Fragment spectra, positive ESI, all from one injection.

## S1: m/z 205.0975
(146.057,8)
(159.089,5)
(188.069,100) C11H10NO2+ (NH3 lost)
(189.072,15)
(205.097,50) C11H13N2O2+ (precursor)
Annotation?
Tryptophan, C11H12N2O2, [M+H]+, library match (level 2). SMILES NC(Cc1c[nH]c2ccccc12)C(=O)O Alternative with the same formula: O=C(O)CNCc1c[nH]c2ccccc12. Belongs to Organoheterocyclic compounds / Indoles and derivatives. Retention time: 49 s.

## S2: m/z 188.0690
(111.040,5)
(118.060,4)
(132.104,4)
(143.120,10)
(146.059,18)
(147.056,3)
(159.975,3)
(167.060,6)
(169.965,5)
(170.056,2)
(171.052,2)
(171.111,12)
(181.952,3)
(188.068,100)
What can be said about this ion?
Not annotated. Retention time: 51 s.

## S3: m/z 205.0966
(146.060,6) C9H8NO+ (C2H5NO lost)
(188.070,100) C11H10NO2+ (NH3 lost)
(189.073,14)
(205.096,32) C11H13N2O2+ (precursor)
What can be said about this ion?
The ion is C11H13N2O2+. Likely class: Indoles and derivatives. Estimated probability 1.00. Retention time: 84 s.

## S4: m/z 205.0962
(146.059,7) C9H8NO+ (C2H5NO lost)
(159.090,4) C10H11N2+ (CH2O2 lost)
(188.070,100) C11H10NO2+ (NH3 lost)
(189.073,13)
(205.097,32) C11H13N2O2+ (precursor)
What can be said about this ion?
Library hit: Tryptophan; C11H12N2O2; [M+H]+; NC(Cc1c[nH]c2ccccc12)C(=O)O. The spectrum does not separate it from O=C(O)CNCc1c[nH]c2ccccc12. Belongs to Organoheterocyclic compounds / Indoles and derivatives. Retention time: 86 s.

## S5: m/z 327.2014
(89.059,7) C4H9O2+
(90.066,2)
(101.059,2) C5H9O2+
(116.071,1)
(133.085,33) C6H13O3+
(135.079,1)
(136.075,2)
(149.055,1)
(169.134,3)
(170.106,2)
(177.112,23) C8H17O4+
(178.083,1)
(193.128,1)
(195.125,3)
(197.135,4)
(202.135,1)
(221.140,5)
(222.140,2)
(239.147,3) C10H23O6+ (C4H8O2 lost)
(240.144,1)
(244.150,2)
(275.151,1)
(283.178,6)
(284.178,2)
(311.123,1)
(325.130,1)
(325.161,3)
(327.202,100) C14H31O8+ (precursor)
What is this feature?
The ion is C14H31O8+. Likely class: Organooxygen compounds. Possibly formed in the source. Estimated probability 0.90. Retention time: 139 s.

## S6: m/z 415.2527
(87.039,3)
(89.059,18) C4H9O2+ (*CCOCCO)
(133.085,39) C6H13O3+ (*CCOCCOCCO)
(177.110,33)
(178.120,2)
(221.137,10) C10H21O5+ (*CCOCCOCCOCCOCCO)
(222.142,2)
(239.148,2) C10H23O6+ (*OCCOCCOCCOCCOCCO)
(242.123,2)
(265.167,2)
(283.173,8) C12H27O7+ (*OCCOCCOCCOCCOCCOCCO)
(298.178,2)
(309.191,2) C14H29O7+ (*CCOCCOCCOCCOCCOCCOCCO)
(327.199,5) C14H31O8+ (*OCCOCCOCCOCCOCCOCCOCCO)
(328.201,2)
(371.233,5)
(372.223,3)
(413.183,2)
(415.252,100) C18H39O10+ (precursor)
Best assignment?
C18H38O10, seen as [M+H]+. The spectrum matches Nonaethylene glycol, OCCOCCOCCOCCOCCOCCOCCOCCOCCO (MSI level 2). Compound class: Organic oxygen compounds / Organooxygen compounds. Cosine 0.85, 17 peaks. Retention time: 152 s.

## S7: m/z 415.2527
(87.046,2)
(89.060,10) C4H9O2+ (*CCOCCO)
(131.069,2) C6H11O3+
(133.085,36) C6H13O3+ (*CCOCCOCCO)
(134.087,5)
(177.111,25) C8H17O4+ (*CCOCCOCCOCCO)
(178.115,4)
(195.124,1)
(221.137,8) C10H21O5+ (*CCOCCOCCOCCOCCO)
(222.138,2)
(265.161,3)
(283.172,4)
(309.188,3) C14H29O7+ (*CCOCCOCCOCCOCCOCCOCCO)
(327.198,4)
(371.226,4) C16H35O9+ (C2H4O lost)
(415.250,100) C18H39O10+ (precursor)
Identity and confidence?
Nonaethylene glycol, C18H38O10, [M+H]+, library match (level 2). SMILES OCCOCCOCCOCCOCCOCCOCCOCCOCCO. Compound class: Organic oxygen compounds / Organooxygen compounds. Retention time: 153 s.

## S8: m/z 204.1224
(132.103,4)
(158.117,100) C8H16NO2+ (CH2O2 lost)
(159.124,8)
(186.111,15) C9H16NO3+ (H2O lost)
(187.122,5)
(204.123,55) C9H18NO4+ (precursor)
Best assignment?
The ion is C9H18NO4+. Likely class: Carboxylic acids and derivatives. Estimated probability 0.92. Retention time: 155 s.

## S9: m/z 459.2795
(89.059,14) C4H9O2+ (*CCOCCO)
(107.071,2)
(131.069,2)
(133.085,40) C6H13O3+ (*CCOCCOCCO)
(134.083,2)
(175.097,3) C8H15O4+
(177.110,35)
(178.113,3)
(221.136,12) C10H21O5+ (*CCOCCOCCOCCOCCO)
(239.147,3) C10H23O6+ (*OCCOCCOCCOCCOCCO)
(265.164,4) C12H25O6+ (*CCOCCOCCOCCOCCOCCO)
(283.177,3)
(295.177,2)
(309.190,4) C14H29O7+ (*CCOCCOCCOCCOCCOCCOCCO)
(327.202,4)
(371.224,6) C16H35O9+ (*OCCOCCOCCOCCOCCOCCOCCOCCO)
(415.250,4) C18H39O10+ (C2H4O lost)
(459.277,100) C20H43O11+ (precursor)
Annotation?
Level 2: decaethylene glycol | C20H42O11 | [M+H]+ | OCCOCCOCCOCCOCCOCCOCCOCCOCCOCCO. Belongs to Organooxygen compounds. Retention time: 159 s.

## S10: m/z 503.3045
(89.059,19) C4H9O2+
(123.086,2)
(131.068,3)
(133.086,36) C6H13O3+
(134.091,3)
(143.068,2)
(145.050,2) C6H9O4+
(175.095,6) C8H15O4+
(177.111,35) C8H17O4+
(178.114,12)
(207.098,3)
(214.127,2)
(221.141,7)
(222.145,2)
(223.149,3)
(239.140,5)
(240.153,3)
(250.103,3)
(252.162,2)
(263.146,3)
(265.115,2)
(265.160,5)
(283.170,3)
(293.166,2)
(298.136,3)
(309.097,2)
(309.192,4)
(327.199,8) C14H31O8+
(353.215,5) C16H33O8+
(354.230,2)
(397.242,3) C18H37O9+
(415.253,5) C18H39O10+ (C4H8O2 lost)
(431.161,2)
(459.283,6)
(487.235,4)
(503.305,100) C22H47O12+ (precursor)
What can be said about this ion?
The ion is C22H47O12+. Likely class: Organooxygen compounds. Possibly formed in the source. Estimated probability 1.00. Retention time: 164 s.

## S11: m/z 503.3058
(87.044,2) C4H7O2+
(89.060,6) C4H9O2+
(90.064,3)
(117.090,2) C6H13O2+
(131.068,3)
(133.085,39) C6H13O3+
(175.095,10) C8H15O4+
(177.111,41) C8H17O4+
(178.116,3)
(179.124,2)
(181.046,3)
(205.055,2)
(221.090,3)
(221.135,9)
(223.152,2)
(239.144,5)
(265.165,5) C12H25O6+
(267.175,2) C19H23O+
(283.172,4)
(284.173,3)
(309.194,6)
(327.201,7) C14H31O8+
(353.210,2)
(354.228,2)
(371.225,2) C16H35O9+
(415.259,5)
(416.254,2)
(459.277,8) C20H43O11+ (C2H4O lost)
(503.304,100) C22H47O12+ (precursor)
What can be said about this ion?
The ion is C22H47O12+. Likely class: Organooxygen compounds. Possibly formed in the source. Estimated probability 1.00. Retention time: 165 s.

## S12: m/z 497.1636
(97.028,12) C5H5O2+
(127.037,6)
(151.039,100) C8H7O3+
(152.043,6)
(153.053,6)
(169.049,59) C8H9O4+
(170.054,8)
(185.080,73) C9H13O4+
(249.109,4)
(249.132,4) C11H21O6+
(253.072,6)
(275.091,10) C15H15O5+
(281.108,5)
(289.143,19) C17H21O4+
(295.084,46)
(296.086,9)
(297.147,5) C19H21O3+
(313.093,58)
(314.095,11)
Best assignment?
Likely formula C23H28O12 ([M+H]+, ion C23H29O12+). Likely class: Tannins. Estimated probability 0.97. Retention time: 198 s.
Possible structures for C23H28O12 [M+H]+ (probability): 0.44 COc1cc(C(=O)OCC2OC(Oc3cc(OC)c(OC)c(OC)c3)C(O)C(O)C2O)ccc1O; 0.56 something else

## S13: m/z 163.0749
(105.032,31) C7H5O+ (C3H6O lost)
(113.965,5)
(118.064,8)
(163.074,100) C10H11O2+ (precursor)
What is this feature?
The ion is C10H11O2+. Possibly formed in the source. Estimated probability 0.92. Retention time: 241 s.

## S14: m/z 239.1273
(105.033,12) C7H5O+
(117.091,6) C6H13O2+
(163.074,100) C10H11O2+ (C3H8O2 lost)
(164.080,13)
(239.124,9) C13H19O4+ (precursor)
Best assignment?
Likely formula C13H18O4 ([M+H]+, ion C13H19O4+). Likely class: Benzene and substituted derivatives. Estimated probability 1.00. Retention time: 242 s.
Possible structures for C13H18O4 [M+H]+ (probability): 0.30 1-(2-hydroxypropoxy)propan-2-yl benzoate, CC(O)COCC(C)OC(=O)c1ccccc1; 0.12 3-(3-hydroxypropoxy)propyl benzoate, O=C(OCCCOCCCO)c1ccccc1; 0.06 2-(2-hydroxypropoxy)propyl benzoate, CC(O)COC(C)COC(=O)c1ccccc1; 0.06 1-(1-hydroxypropan-2-yloxy)propan-2-yl benzoate, CC(CO)OCC(C)OC(=O)c1ccccc1; 0.03 2-(1-hydroxypropan-2-yloxy)propyl benzoate, CC(CO)OC(C)COC(=O)c1ccccc1; 0.43 something else

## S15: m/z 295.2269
(99.079,8)
(113.097,6)
(123.085,4)
(147.117,5) C11H15+
(151.110,9) C10H15O+
(153.099,4)
(163.108,5)
(165.132,5)
(171.100,7) C9H15O3+
(174.134,5)
(179.144,4)
(187.136,5)
(189.113,24)
(193.129,5)
(230.151,5)
(231.203,5)
(277.215,100) C18H29O2+ (H2O lost)
(278.216,12)
(279.227,6)
(293.213,4)
(295.226,64) C18H31O3+ (precursor)
Best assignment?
The ion is C18H31O3+. Estimated probability 0.99. Retention time: 249 s.

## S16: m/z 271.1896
(81.071,7)
(89.057,5)
(95.084,16) C7H11+
(96.093,6)
(99.081,7)
(103.041,9)
(117.055,18) C5H9O3+
(137.132,41) C10H17+
(151.146,3)
(155.143,46) C10H19O+
(156.143,5)
(161.134,5)
(167.143,7) C11H19O+
(193.104,7)
(211.058,4)
(217.185,4)
(226.114,5)
(229.208,5)
(230.220,5)
(231.221,5)
(243.119,4)
(252.204,2)
(252.228,5)
(252.251,3)
(253.150,7)
(253.171,4)
(255.158,5) C14H23O4+ (CH4 lost)
(271.189,100) C15H27O4+ (precursor)
Best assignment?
The ion is C15H27O4+. Estimated probability 0.99. Retention time: 278 s.

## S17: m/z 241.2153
(95.085,8) C7H11+
(97.064,8) C6H9O+
(97.102,8)
(107.087,4)
(111.081,7)
(111.118,6)
(115.075,4) C6H11O2+
(129.091,9) C7H13O2+
(135.116,6)
(139.110,10)
(143.106,10) C8H15O2+ (C7H14 lost)
(149.133,7)
(153.127,12) C10H17O+ (C5H12O lost)
(157.123,6) C9H17O2+ (C6H12 lost)
(163.147,6) C12H19+ (C3H10O2 lost)
(167.143,16) C11H19O+ (C4H10O lost)
(168.143,5)
(171.137,13) C10H19O2+ (C5H10 lost)
(185.152,10) C11H21O2+ (C4H8 lost)
(205.194,49) C15H25+ (2 H2O lost)
(206.199,8)
(223.205,100) C15H27O+ (H2O lost)
(224.206,8)
(241.216,66) C15H29O2+ (precursor)
Identity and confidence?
Likely formula C15H28O2 ([M+H]+, ion C15H29O2+). Estimated probability 0.94. Retention time: 410 s.

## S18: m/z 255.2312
(95.085,4) C7H11+
(97.101,7) C7H13+
(111.079,7) C7H11O+
(115.074,7) C6H11O2+
(121.101,5) C9H13+
(123.116,6) C9H15+
(125.095,8) C8H13O+
(129.090,6) C7H13O2+
(135.117,8) C10H15+
(139.113,7)
(143.106,5) C8H15O2+
(149.132,12)
(153.128,12) C10H17O+
(157.121,6)
(163.147,9)
(167.142,11) C11H19O+ (C5H12O lost)
(171.138,10) C10H19O2+ (C6H12 lost)
(177.164,5) C13H21+ (C3H10O2 lost)
(181.160,11)
(185.153,11) C11H21O2+ (C5H10 lost)
(195.174,4) C13H23O+ (C3H8O lost)
(199.171,9)
(219.210,52) C16H27+ (2 H2O lost)
(220.212,8)
(237.222,100) C16H29O+ (H2O lost)
(238.224,16)
(255.231,47) C16H31O2+ (precursor)
Which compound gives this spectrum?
The ion is C16H31O2+. Estimated probability 1.00. Retention time: 430 s.

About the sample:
Sample origin: Homo sapiens
Mass spectrometer: maXis
Preparation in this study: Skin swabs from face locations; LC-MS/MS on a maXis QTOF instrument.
Time: day 1, 24 hours after first use
Treatment: Colgate facial cleanser
Material: facial skin swab
Data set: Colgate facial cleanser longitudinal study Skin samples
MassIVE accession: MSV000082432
